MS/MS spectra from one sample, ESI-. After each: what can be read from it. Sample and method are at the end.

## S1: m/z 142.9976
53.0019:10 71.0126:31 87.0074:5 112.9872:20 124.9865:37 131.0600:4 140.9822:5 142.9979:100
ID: Composition C5H3O5-; not identified further. Estimated probability 0.91. Retention 360 s. Energy setting: 30.
Peak formulas, by exact mass: 53.0019: C3HO- (loss of C2H2O4) | 71.0126: C3H3O2- (loss of C2O3) | 87.0074: C3H3O3- (loss of C2O2) | 112.9872: C4HO4- (loss of CH2O) | 142.9979: C5H3O5- (precursor)

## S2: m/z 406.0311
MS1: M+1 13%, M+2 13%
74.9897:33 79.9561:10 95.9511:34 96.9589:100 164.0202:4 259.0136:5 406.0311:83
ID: [M-H]-, C11H21NO9S3, CSCCCC(=NOS(=O)(=O)O)SC1OC(CO)C(O)C(O)C1O, 3-Methylthio-n-propyl glucosinolate [level 2]. Retention 360 s. Energy setting: 30.
Peak formulas, by exact mass: 74.9897: C2H3OS- | 96.9589: HO4S- hydrogen sulfate | 164.0202: C5H10NOS2- | 406.0311: C11H20NO9S3- (precursor)

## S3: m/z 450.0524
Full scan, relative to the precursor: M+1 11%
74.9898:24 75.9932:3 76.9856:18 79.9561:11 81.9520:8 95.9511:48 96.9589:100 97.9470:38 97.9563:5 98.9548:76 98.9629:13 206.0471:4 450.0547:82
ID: Unassigned. Retention 360 s. Energy setting: 30.

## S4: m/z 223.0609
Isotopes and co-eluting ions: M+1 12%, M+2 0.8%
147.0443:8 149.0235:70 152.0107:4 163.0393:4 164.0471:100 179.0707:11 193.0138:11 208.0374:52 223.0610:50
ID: [M-H]-, C11H12O5, COc1cc(C=CC(=O)O)cc(OC)c1O, Sinapic acid [level 2]. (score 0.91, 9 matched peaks). Retention 362 s. Energy setting: 30.
Peak formulas, by exact mass: 149.0235: C8H5O3- (loss of C3H6O2) | 163.0393: C9H7O3- coumarate | 164.0471: C9H8O3-• | 179.0707: C10H11O3- (loss of CO2) | 193.0138: C9H5O5- (loss of C2H6) | 208.0374: C10H8O5-• | 223.0610: C11H11O5- (precursor)

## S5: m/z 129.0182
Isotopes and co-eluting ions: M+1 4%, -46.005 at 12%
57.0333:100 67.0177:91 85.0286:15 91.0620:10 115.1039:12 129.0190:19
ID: Composition C5H5O4-; not identified further. Estimated probability 1.00. Retention 362 s. Energy setting: 30.
Peak formulas, by exact mass: 57.0333: C3H5O- (loss of C2O3) | 67.0177: C4H3O- (loss of CH2O3) | 85.0286: C4H5O2- (loss of CO2) | 129.0190: C5H5O4- (precursor)

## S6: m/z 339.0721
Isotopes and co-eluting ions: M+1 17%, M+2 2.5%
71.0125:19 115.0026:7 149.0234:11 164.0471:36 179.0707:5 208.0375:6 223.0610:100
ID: Neutral formula C15H16O9 ([M-H]-); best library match Sinapoyl malate, SMILES COc1cc(C=CC(=O)OC(CC(=O)O)C(=O)O)cc(OC)c1O. Retention 363 s. Energy setting: 30.
Peak formulas, by exact mass: 71.0125: C3H3O2- | 115.0026: C4H3O4- | 149.0234: C8H5O3- (loss of C7H10O6) | 164.0471: C9H8O3-• | 179.0707: C10H11O3- (loss of C5H4O6)

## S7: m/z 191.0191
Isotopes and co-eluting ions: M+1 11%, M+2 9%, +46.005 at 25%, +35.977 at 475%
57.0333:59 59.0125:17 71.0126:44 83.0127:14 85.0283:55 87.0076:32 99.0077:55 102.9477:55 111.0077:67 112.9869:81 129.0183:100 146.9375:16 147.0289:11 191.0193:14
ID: Composition C6H7O7-; not identified further. Estimated probability 0.96. Retention 363 s. Energy setting: 30.
Peak formulas, by exact mass: 57.0333: C3H5O- (loss of C3H2O6) | 59.0125: C2H3O2- (loss of C4H4O5) | 71.0126: C3H3O2- (loss of C3H4O5) | 83.0127: C4H3O2- (loss of C2H4O5) | 85.0283: C4H5O2- (loss of C2H2O5) | 87.0076: C3H3O3- (loss of C3H4O4) | 99.0077: C4H3O3- (loss of C2H4O4) | 111.0077: C5H3O3- (loss of CH4O4) | 112.9869: C4HO4- (loss of C2H6O3) | 129.0183: C5H5O4- (loss of CH2O3) | 147.0289: C5H7O5- (loss of CO2) | 191.0193: C6H7O7- (precursor)

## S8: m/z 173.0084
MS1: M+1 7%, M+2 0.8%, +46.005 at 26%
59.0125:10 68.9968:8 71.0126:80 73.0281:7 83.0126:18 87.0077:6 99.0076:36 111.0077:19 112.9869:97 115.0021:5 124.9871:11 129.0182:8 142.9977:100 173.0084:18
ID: [M-H]-, C6H6O6, O=C1OC(C(O)CO)C(=O)C1=O, Dehydroascorbic acid [level 2]. Retention 363 s. Energy setting: 30.
Peak formulas, by exact mass: 59.0125: C2H3O2- acetate or sugar cross-ring ion | 68.9968: C3HO2- (loss of C3H4O4) | 71.0126: C3H3O2- (loss of C3H2O4) | 73.0281: C3H5O2- (loss of C3O4) | 83.0126: C4H3O2- (loss of C2H2O4) | 87.0077: C3H3O3- (loss of C3H2O3) | 99.0076: C4H3O3- (loss of C2H2O3) | 111.0077: C5H3O3- (loss of CH2O3) | 112.9869: C4HO4- (loss of C2H4O2) | 115.0021: C4H3O4- (loss of C2H2O2) | 129.0182: C5H5O4- (loss of CO2) | 142.9977: C5H3O5- (loss of CH2O) | 173.0084: C6H5O6- (precursor)

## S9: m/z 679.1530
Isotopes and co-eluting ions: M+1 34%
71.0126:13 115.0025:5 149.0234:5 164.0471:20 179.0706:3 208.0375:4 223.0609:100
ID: Composition C30H31O18-; not identified further. Estimated probability 0.99. Retention 363 s. Energy setting: 30.
Candidates for C15H16O9 [2M-H]-, with the chance of each: Sinapoyl malate, COc1cc(C=CC(=O)OC(CC(=O)O)C(=O)O)cc(OC)c1O (0.30) | sinapic acid (S)-malate ester, COc1cc(C=CC(=O)O)cc(OC)c1OC(=O)C(O)CC(=O)O (0.07) | none of these (0.63)
Peak formulas, by exact mass: 71.0126: C3H3O2- | 115.0025: C4H3O4- | 149.0234: C8H5O3- | 164.0471: C9H8O3-• | 223.0609: C11H11O5-

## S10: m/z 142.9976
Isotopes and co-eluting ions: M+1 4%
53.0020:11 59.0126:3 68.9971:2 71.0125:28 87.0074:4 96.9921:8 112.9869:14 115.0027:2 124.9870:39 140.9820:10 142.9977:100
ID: Composition C5H3O5-; not identified further. Estimated probability 1.00. Retention 364 s. Energy setting: 30.
Peak formulas, by exact mass: 53.0020: C3HO- (loss of C2H2O4) | 59.0126: C2H3O2- (loss of C3O3) | 68.9971: C3HO2- (loss of C2H2O3) | 71.0125: C3H3O2- (loss of C2O3) | 87.0074: C3H3O3- (loss of C2O2) | 96.9921: C4HO3- (loss of CH2O2) | 112.9869: C4HO4- (loss of CH2O) | 115.0027: C4H3O4- (loss of CO) | 142.9977: C5H3O5- (precursor)

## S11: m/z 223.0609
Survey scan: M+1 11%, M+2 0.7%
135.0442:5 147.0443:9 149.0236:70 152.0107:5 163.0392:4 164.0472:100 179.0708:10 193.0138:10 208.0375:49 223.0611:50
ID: [M-H]-, C11H12O5, COc1cc(C=CC(=O)O)cc(OC)c1O, Sinapic acid [level 2]. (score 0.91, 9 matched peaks) Possibly an in-source product of S6. Retention 365 s. Energy setting: 30.
Peak formulas, by exact mass: 135.0442: C8H7O2- (loss of C3H4O3) | 149.0236: C8H5O3- (loss of C3H6O2) | 163.0392: C9H7O3- coumarate | 164.0472: C9H8O3-• | 179.0708: C10H11O3- (loss of CO2) | 193.0138: C9H5O5- (loss of C2H6) | 223.0611: C11H11O5- (precursor)

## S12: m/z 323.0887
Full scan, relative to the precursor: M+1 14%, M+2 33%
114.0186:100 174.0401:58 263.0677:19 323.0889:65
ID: Unassigned. Retention 365 s. Energy setting: 30.

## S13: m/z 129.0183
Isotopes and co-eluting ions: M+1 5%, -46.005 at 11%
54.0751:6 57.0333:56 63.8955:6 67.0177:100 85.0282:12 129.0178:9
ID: Composition C5H5O4-; not identified further. Estimated probability 1.00. Retention 365 s. Energy setting: 30.
Peak formulas, by exact mass: 57.0333: C3H5O- (loss of C2O3) | 67.0177: C4H3O- (loss of CH2O3) | 85.0282: C4H5O2- (loss of CO2) | 129.0178: C5H5O4- (precursor)

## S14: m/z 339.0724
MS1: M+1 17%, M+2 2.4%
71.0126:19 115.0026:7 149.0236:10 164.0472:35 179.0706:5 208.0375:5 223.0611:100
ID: C15H16O9, seen as [M-H]-. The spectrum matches Sinapoyl malate, COc1cc(C=CC(=O)OC(CC(=O)O)C(=O)O)cc(OC)c1O (MSI level 2). Retention 366 s. Energy setting: 30.
Peak formulas, by exact mass: 71.0126: C3H3O2- | 115.0026: C4H3O4- | 149.0236: C8H5O3- (loss of C7H10O6) | 164.0472: C9H8O3-• | 179.0706: C10H11O3- (loss of C5H4O6)

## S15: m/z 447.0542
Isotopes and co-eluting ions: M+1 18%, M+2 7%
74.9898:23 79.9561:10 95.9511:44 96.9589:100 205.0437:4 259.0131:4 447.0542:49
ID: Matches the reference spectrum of Indolylmethyl glucosinolate. Formula C16H20N2O9S2, ion [M-H]-, structure O=S(=O)(O)ON=C(Cc1c[nH]c2ccccc12)SC1OC(CO)C(O)C(O)C1O. Retention 366 s. Energy setting: 30.
Peak formulas, by exact mass: 74.9898: C2H3OS- | 96.9589: HO4S- hydrogen sulfate | 447.0542: C16H19N2O9S2- (precursor)

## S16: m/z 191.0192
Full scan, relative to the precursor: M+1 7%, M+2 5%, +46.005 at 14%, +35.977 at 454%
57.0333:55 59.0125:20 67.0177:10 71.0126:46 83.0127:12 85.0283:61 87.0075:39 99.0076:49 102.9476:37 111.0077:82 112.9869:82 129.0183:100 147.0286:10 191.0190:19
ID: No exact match. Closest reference: Glucuronolactone, O=C1OC(C(=O)CO)C(O)C1O ([M-H]- 175.0248), shifted by +15.9949 (+O). Likely C6H8O7, observed as [M-H]-. The link is tentative. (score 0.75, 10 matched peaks). Retention 366 s. Energy setting: 30.
Peak formulas, by exact mass: 57.0333: C3H5O- (loss of C3H2O6) | 59.0125: C2H3O2- (loss of C4H4O5) | 67.0177: C4H3O- (loss of C2H4O6) | 71.0126: C3H3O2- (loss of C3H4O5) | 83.0127: C4H3O2- (loss of C2H4O5) | 85.0283: C4H5O2- (loss of C2H2O5) | 87.0075: C3H3O3- (loss of C3H4O4) | 99.0076: C4H3O3- (loss of C2H4O4) | 111.0077: C5H3O3- (loss of CH4O4) | 129.0183: C5H5O4- (loss of CH2O3) | 191.0190: C6H7O7- (precursor)

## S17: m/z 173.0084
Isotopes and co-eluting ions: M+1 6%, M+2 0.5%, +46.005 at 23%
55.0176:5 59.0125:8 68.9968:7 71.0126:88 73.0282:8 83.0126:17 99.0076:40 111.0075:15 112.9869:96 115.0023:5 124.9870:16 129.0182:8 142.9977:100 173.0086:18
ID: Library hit: Dehydroascorbic acid; C6H6O6; [M-H]-; C1(C(O)CO)OC(=O)C(=O)C1=O. Retention 367 s. Energy setting: 30.
Peak formulas, by exact mass: 55.0176: C3H3O- (loss of C3H2O5) | 59.0125: C2H3O2- acetate or sugar cross-ring ion | 68.9968: C3HO2- (loss of C3H4O4) | 71.0126: C3H3O2- (loss of C3H2O4) | 73.0282: C3H5O2- (loss of C3O4) | 83.0126: C4H3O2- (loss of C2H2O4) | 99.0076: C4H3O3- (loss of C2H2O3) | 111.0075: C5H3O3- (loss of CH2O3) | 112.9869: C4HO4- (loss of C2H4O2) | 115.0023: C4H3O4- (loss of C2H2O2) | 129.0182: C5H5O4- (loss of CO2) | 142.9977: C5H3O5- (loss of CH2O) | 173.0086: C6H5O6- (precursor)

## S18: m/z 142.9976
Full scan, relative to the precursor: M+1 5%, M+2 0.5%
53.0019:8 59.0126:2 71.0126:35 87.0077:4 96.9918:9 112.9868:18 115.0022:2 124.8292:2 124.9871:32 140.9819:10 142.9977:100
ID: Composition C5H3O5-; not identified further. Estimated probability 1.00. Retention 367 s. Energy setting: 30.
Peak formulas, by exact mass: 53.0019: C3HO- (loss of C2H2O4) | 59.0126: C2H3O2- (loss of C3O3) | 71.0126: C3H3O2- (loss of C2O3) | 87.0077: C3H3O3- (loss of C2O2) | 96.9918: C4HO3- (loss of CH2O2) | 112.9868: C4HO4- (loss of CH2O) | 115.0022: C4H3O4- (loss of CO) | 142.9977: C5H3O5- (precursor)

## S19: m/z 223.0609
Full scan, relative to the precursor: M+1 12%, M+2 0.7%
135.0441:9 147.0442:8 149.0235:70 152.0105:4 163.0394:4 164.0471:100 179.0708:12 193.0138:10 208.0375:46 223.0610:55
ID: Level 2: Sinapic acid | C11H12O5 | [M-H]- | C(=O)(O)C=Cc1cc(OC)c(O)c(OC)c1. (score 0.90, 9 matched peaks) Co-elutes with S14, which gives this ion as a fragment: possibly formed in the source. Retention 368 s. Energy setting: 30.
Peak formulas, by exact mass: 135.0441: C8H7O2- (loss of C3H4O3) | 149.0235: C8H5O3- (loss of C3H6O2) | 163.0394: C9H7O3- coumarate | 164.0471: C9H8O3-• | 179.0708: C10H11O3- (loss of CO2) | 193.0138: C9H5O5- (loss of C2H6) | 208.0375: C10H8O5-• | 223.0610: C11H11O5- (precursor)

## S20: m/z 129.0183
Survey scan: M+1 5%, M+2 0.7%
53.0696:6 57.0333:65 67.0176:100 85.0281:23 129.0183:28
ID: Composition C5H5O4-; not identified further. Estimated probability 1.00. Retention 369 s. Energy setting: 30.
Peak formulas, by exact mass: 57.0333: C3H5O- (loss of C2O3) | 67.0176: C4H3O- (loss of CH2O3) | 85.0281: C4H5O2- (loss of CO2) | 129.0183: C5H5O4- (precursor)

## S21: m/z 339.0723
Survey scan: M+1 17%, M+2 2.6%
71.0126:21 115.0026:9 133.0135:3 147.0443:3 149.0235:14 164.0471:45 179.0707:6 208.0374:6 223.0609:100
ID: Level 2: Sinapoyl malate | C15H16O9 | [M-H]- | O=C(C=Cc1cc(OC)c(O)c(OC)c1)OC(CC(=O)O)C(=O)O. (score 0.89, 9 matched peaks). Retention 369 s. Energy setting: 30.
Peak formulas, by exact mass: 71.0126: C3H3O2- | 115.0026: C4H3O4- | 133.0135: C4H5O5- | 147.0443: C9H7O2- (loss of C6H8O7) | 149.0235: C8H5O3- (loss of C7H10O6) | 164.0471: C9H8O3-• | 179.0707: C10H11O3- (loss of C5H4O6) | 223.0609: C11H11O5- (loss of C4H4O4)

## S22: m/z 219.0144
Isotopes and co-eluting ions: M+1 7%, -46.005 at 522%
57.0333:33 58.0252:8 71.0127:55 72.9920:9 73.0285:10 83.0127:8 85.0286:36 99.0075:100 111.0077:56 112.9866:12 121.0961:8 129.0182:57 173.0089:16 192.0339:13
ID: Composition C7H7O8-; not identified further. Estimated probability 0.99. Retention 369 s. Energy setting: 30.
Peak formulas, by exact mass: 57.0333: C3H5O- (loss of C4H2O7) | 71.0127: C3H3O2- (loss of C4H4O6) | 72.9920: C2HO3- (loss of C5H6O5) | 73.0285: C3H5O2- (loss of C4H2O6) | 83.0127: C4H3O2- (loss of C3H4O6) | 85.0286: C4H5O2- (loss of C3H2O6) | 99.0075: C4H3O3- (loss of C3H4O5) | 111.0077: C5H3O3- (loss of C2H4O5) | 112.9866: C4HO4- (loss of C3H6O4) | 129.0182: C5H5O4- (loss of C2H2O4) | 173.0089: C6H5O6- (loss of CH2O2)

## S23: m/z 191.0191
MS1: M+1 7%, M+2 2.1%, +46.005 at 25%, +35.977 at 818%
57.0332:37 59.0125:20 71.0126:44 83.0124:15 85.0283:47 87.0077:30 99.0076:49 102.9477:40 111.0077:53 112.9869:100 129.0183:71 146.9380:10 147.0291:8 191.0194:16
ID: Composition C6H7O7-; not identified further. Estimated probability 0.96. Retention 370 s. Energy setting: 30.
Peak formulas, by exact mass: 57.0332: C3H5O- (loss of C3H2O6) | 59.0125: C2H3O2- (loss of C4H4O5) | 71.0126: C3H3O2- (loss of C3H4O5) | 83.0124: C4H3O2- (loss of C2H4O5) | 85.0283: C4H5O2- (loss of C2H2O5) | 87.0077: C3H3O3- (loss of C3H4O4) | 99.0076: C4H3O3- (loss of C2H4O4) | 111.0077: C5H3O3- (loss of CH4O4) | 112.9869: C4HO4- (loss of C2H6O3) | 129.0183: C5H5O4- (loss of CH2O3) | 147.0291: C5H7O5- (loss of CO2) | 191.0194: C6H7O7- (precursor)

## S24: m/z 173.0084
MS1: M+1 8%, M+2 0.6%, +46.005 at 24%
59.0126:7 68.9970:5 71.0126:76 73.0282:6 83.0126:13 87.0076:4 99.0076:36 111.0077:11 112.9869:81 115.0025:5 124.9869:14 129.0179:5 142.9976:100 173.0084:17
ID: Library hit: Dehydroascorbic acid; C6H6O6; [M-H]-; O=C1OC(C(O)CO)C(=O)C1=O. May be an in-source fragment of S22. Retention 370 s. Energy setting: 30.
Peak formulas, by exact mass: 59.0126: C2H3O2- acetate or sugar cross-ring ion | 68.9970: C3HO2- (loss of C3H4O4) | 71.0126: C3H3O2- (loss of C3H2O4) | 73.0282: C3H5O2- (loss of C3O4) | 83.0126: C4H3O2- (loss of C2H2O4) | 87.0076: C3H3O3- (loss of C3H2O3) | 99.0076: C4H3O3- (loss of C2H2O3) | 111.0077: C5H3O3- (loss of CH2O3) | 112.9869: C4HO4- (loss of C2H4O2) | 115.0025: C4H3O4- (loss of C2H2O2) | 129.0179: C5H5O4- (loss of CO2) | 142.9976: C5H3O5- (loss of CH2O) | 173.0084: C6H5O6- (precursor)

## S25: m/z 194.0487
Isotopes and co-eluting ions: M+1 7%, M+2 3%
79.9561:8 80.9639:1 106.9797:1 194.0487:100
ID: [M-H]- of C6H13NO4S: MES, O=S(=O)(O)CCN1CCOCC1. Estimated probability 0.91. Retention 370 s. Energy setting: 30.
Candidates for C6H13NO4S [M-H]-, with the chance of each: MES, O=S(=O)(O)CCN1CCOCC1 (0.91) | none of these (0.09)
Peak formulas, by exact mass: 80.9639: HO3S- (loss of C6H11NO) | 106.9797: C2H3O3S- (loss of C4H9NO) | 194.0487: C6H12NO4S- (precursor)

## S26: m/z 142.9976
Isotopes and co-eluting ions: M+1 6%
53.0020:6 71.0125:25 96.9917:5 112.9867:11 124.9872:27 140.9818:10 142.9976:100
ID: Composition C5H3O5-; not identified further. Estimated probability 0.91. Retention 371 s. Energy setting: 30.
Peak formulas, by exact mass: 53.0020: C3HO- (loss of C2H2O4) | 71.0125: C3H3O2- (loss of C2O3) | 96.9917: C4HO3- (loss of CH2O2) | 112.9867: C4HO4- (loss of CH2O) | 142.9976: C5H3O5- (precursor)

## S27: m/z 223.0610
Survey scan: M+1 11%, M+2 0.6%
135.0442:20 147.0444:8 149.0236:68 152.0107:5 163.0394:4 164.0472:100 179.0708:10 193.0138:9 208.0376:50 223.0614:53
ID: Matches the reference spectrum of Sinapic acid. Formula C11H12O5, ion [M-H]-, structure COc1cc(C=CC(=O)O)cc(OC)c1O. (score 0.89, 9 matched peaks) May be an in-source fragment of S21. Retention 372 s. Energy setting: 30.
Peak formulas, by exact mass: 135.0442: C8H7O2- (loss of C3H4O3) | 149.0236: C8H5O3- (loss of C3H6O2) | 163.0394: C9H7O3- coumarate | 164.0472: C9H8O3-• | 179.0708: C10H11O3- (loss of CO2) | 193.0138: C9H5O5- (loss of C2H6) | 223.0614: C11H11O5- (precursor)

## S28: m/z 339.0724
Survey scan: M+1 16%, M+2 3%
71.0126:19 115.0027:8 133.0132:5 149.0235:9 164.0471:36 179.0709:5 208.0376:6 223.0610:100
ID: Putatively Sinapoyl malate (C15H16O9, [M-H]-): COc1cc(C=CC(=O)OC(CC(=O)O)C(=O)O)cc(OC)c1O. Retention 372 s. Energy setting: 30.
Peak formulas, by exact mass: 71.0126: C3H3O2- | 115.0027: C4H3O4- | 133.0132: C4H5O5- | 149.0235: C8H5O3- (loss of C7H10O6) | 164.0471: C9H8O3-• | 179.0709: C10H11O3- (loss of C5H4O6)

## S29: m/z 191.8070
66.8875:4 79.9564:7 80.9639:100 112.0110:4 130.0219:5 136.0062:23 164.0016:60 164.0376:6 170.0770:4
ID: No annotation. Retention 374 s. Energy setting: 30.

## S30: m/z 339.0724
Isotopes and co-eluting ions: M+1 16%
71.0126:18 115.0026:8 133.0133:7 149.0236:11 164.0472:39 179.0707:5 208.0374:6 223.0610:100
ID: [M-H]- of Sinapoyl malate (C15H16O9); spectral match. COc1cc(C=CC(=O)OC(CC(=O)O)C(=O)O)cc(OC)c1O. Retention 376 s. Energy setting: 30.
Peak formulas, by exact mass: 71.0126: C3H3O2- | 115.0026: C4H3O4- | 133.0133: C4H5O5- | 149.0236: C8H5O3- (loss of C7H10O6) | 164.0472: C9H8O3-• | 179.0707: C10H11O3- (loss of C5H4O6)

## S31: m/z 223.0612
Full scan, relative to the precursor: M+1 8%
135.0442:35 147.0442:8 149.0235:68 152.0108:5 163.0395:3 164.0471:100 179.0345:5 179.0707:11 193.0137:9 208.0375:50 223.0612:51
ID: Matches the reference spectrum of Sinapic acid. Formula C11H12O5, ion [M-H]-, structure c1(O)c(OC)cc(C=CC(=O)O)cc1OC. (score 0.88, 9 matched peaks) May be an in-source fragment of S30. Retention 377 s. Energy setting: 30.
Peak formulas, by exact mass: 135.0442: C8H7O2- (loss of C3H4O3) | 149.0235: C8H5O3- (loss of C3H6O2) | 163.0395: C9H7O3- coumarate | 164.0471: C9H8O3-• | 179.0707: C10H11O3- (loss of CO2) | 193.0137: C9H5O5- (loss of C2H6) | 208.0375: C10H8O5-• | 223.0612: C11H11O5- (precursor)

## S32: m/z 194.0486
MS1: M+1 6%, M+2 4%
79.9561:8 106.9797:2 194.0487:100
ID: [M-H]- of C6H13NO4S: MES, O=S(=O)(O)CCN1CCOCC1. Estimated probability 0.91. Retention 377 s. Energy setting: 30.
Candidates for C6H13NO4S [M-H]-, with the chance of each: MES, O=S(=O)(O)CCN1CCOCC1 (0.91) | none of these (0.09)
Peak formulas, by exact mass: 106.9797: C2H3O3S- (loss of C4H9NO) | 194.0487: C6H12NO4S- (precursor)

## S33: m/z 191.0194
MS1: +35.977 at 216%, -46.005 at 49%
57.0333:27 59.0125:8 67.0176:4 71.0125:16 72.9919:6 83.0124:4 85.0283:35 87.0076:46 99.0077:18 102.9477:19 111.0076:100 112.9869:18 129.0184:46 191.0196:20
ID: Composition C6H7O7-; not identified further. Estimated probability 0.96. Retention 378 s. Energy setting: 30.
Peak formulas, by exact mass: 57.0333: C3H5O- (loss of C3H2O6) | 59.0125: C2H3O2- (loss of C4H4O5) | 71.0125: C3H3O2- (loss of C3H4O5) | 72.9919: C2HO3- (loss of C4H6O4) | 85.0283: C4H5O2- (loss of C2H2O5) | 87.0076: C3H3O3- (loss of C3H4O4) | 99.0077: C4H3O3- (loss of C2H4O4) | 111.0076: C5H3O3- (loss of CH4O4) | 112.9869: C4HO4- (loss of C2H6O3) | 129.0184: C5H5O4- (loss of CH2O3) | 191.0196: C6H7O7- (precursor)

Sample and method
Species: Arabidopsis thaliana
Mass spectrometer: Thermo Q Exactive HF hybrid Orbitrap
Preparation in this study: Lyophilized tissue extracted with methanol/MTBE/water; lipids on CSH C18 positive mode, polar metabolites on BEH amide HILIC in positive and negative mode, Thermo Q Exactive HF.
Material: plant tissue
Method: HILIC amide, negative mode
Project: Arabidopsis Nit1 knockout metabolomics
